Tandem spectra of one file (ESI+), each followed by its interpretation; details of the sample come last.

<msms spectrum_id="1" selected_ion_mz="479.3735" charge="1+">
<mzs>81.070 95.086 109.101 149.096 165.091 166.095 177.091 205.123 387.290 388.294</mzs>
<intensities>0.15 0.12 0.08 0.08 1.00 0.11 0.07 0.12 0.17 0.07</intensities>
<label>"C6H9+" "C7H11+" "C8H13+" "C10H13O+" "C10H13O2+" "" "C11H13O2+" "C13H17O2+" "" ""</label>
</msms>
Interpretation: Likely formula C29H50O5 ([M+H]+, ion C29H51O5+). Likely class: Prenol lipids. Estimated probability 0.98. tR 5.5 min.
Possible structures for C29H50O5 [M+H]+ (probability): 30% Cc1c(C)c2c(c(C)c1O)CCC(C)(CCCC(C)CCCC(C)(O)CCC(O)C(C)(C)O)O2 | 6% CCC(O)C(O)CCC(C)(O)CCCC(C)CCCC1(C)CCc2c(C)c(O)c(C)c(C)c2O1 | 5% Cc1c(C)c2c(c(C)c1O)CCC(C)(CCCC(CO)CCCC(CO)CCCC(C)CO)O2 | 59% not listed

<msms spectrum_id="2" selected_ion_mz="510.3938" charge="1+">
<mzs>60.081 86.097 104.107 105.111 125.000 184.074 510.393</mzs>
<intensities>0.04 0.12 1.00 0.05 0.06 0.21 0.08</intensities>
<label>"C3H10N+" "C5H12N+" "C5H14NO+" "" "C2H6O4P+" "C5H15NO4P+" "C26H57NO6P+ (precursor)"</label>
</msms>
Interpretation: LPC O-18:0, C26H56NO6P, [M+H]+ (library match). (ether lysophosphatidylcholine). tR 5.5 min.

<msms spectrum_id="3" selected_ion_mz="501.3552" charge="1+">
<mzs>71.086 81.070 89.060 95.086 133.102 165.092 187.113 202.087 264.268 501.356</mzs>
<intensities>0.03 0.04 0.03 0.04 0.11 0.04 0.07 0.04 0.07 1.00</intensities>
<label>"C5H11+" "C6H9+" "" "C7H11+" "C10H13+" "C10H13O2+" "C13H15O+" "" "" "C29H50NaO5+ (precursor)"</label>
</msms>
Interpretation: Likely formula C29H50O5 ([M+Na]+, ion C29H50NaO5+). Likely class: Prenol lipids. This ion alone may not settle the call. Estimated probability 0.91. tR 5.5 min.

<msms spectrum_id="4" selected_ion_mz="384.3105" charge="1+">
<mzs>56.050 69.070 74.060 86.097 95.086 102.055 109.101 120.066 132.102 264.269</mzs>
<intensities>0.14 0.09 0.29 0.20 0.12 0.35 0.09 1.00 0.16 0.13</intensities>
<label>"C3H6N+" "C5H9+" "C3H8NO+" "" "C7H11+" "C4H8NO2+" "C8H13+" "C4H10NO3+" "" ""</label>
</msms>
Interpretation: Tentative: FA 18:1 amide of threonine (C22H41NO4, [M+H]+). Ambiguous: FA 18:1 amide of homoserine fits too. Class: N-acyl amide. tR 5.5 min.

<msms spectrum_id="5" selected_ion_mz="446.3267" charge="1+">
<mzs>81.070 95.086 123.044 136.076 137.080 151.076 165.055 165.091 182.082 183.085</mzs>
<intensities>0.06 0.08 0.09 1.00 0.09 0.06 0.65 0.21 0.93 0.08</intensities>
<label>"C6H9+" "C7H11+" "C7H7O2+" "C8H10NO+" "" "C9H11O2+" "C9H9O3+" "C10H13O2+" "C9H12NO3+" ""</label>
</msms>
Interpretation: Ion formula C27H44NO4+; adduct and structure open. Likely class: Carboxylic acids and derivatives. Estimated probability 1.00. tR 5.5 min.

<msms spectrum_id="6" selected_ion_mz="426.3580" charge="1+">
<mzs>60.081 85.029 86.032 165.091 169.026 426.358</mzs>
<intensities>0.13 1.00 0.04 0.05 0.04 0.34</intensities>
<label>"C3H10N+" "C4H5O2+" "" "C10H13O2+" "" "C25H48NO4+ (precursor)"</label>
</msms>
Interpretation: Ion formula C25H48NO4+; adduct and structure open. Likely class: Fatty Acyls. Estimated probability 1.00. tR 5.6 min.

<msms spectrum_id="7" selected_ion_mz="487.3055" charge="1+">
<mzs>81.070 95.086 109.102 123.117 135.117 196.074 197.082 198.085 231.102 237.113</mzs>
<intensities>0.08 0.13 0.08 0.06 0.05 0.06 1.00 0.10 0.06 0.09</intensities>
<label>"C6H9+" "C7H11+" "C8H13+" "C9H15+" "C10H15+" "" "C10H13O4+" "" "C14H15O3+" "C13H17O4+"</label>
</msms>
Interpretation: Ion formula C29H43O6+; adduct and structure open. Likely class: Prenol lipids. Estimated probability 1.00. tR 5.6 min.

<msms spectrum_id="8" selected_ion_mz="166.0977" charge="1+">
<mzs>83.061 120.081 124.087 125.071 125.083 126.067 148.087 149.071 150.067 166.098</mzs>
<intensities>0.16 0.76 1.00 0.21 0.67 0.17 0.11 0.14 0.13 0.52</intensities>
<label>"C4H7N2+ (C4H5NO lost)" "" "C6H10N3+ (C2H2O lost)" "C6H9N2O+ (C2H3N lost)" "" "C5H8N3O+ (C3H4 lost)" "C8H10N3+ (H2O lost)" "C8H9N2O+ (NH3 lost)" "C7H8N3O+ (CH4 lost)" "C8H12N3O+ (precursor)"</label>
</msms>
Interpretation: Ion formula C8H12N3O+; adduct and structure open. Estimated probability 0.96. tR 5.6 min.

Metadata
Source: Mus musculus
MS platform: Q Exactive
Material: feces
Data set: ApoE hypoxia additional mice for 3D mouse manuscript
Keywords: bile acids, murine
MassIVE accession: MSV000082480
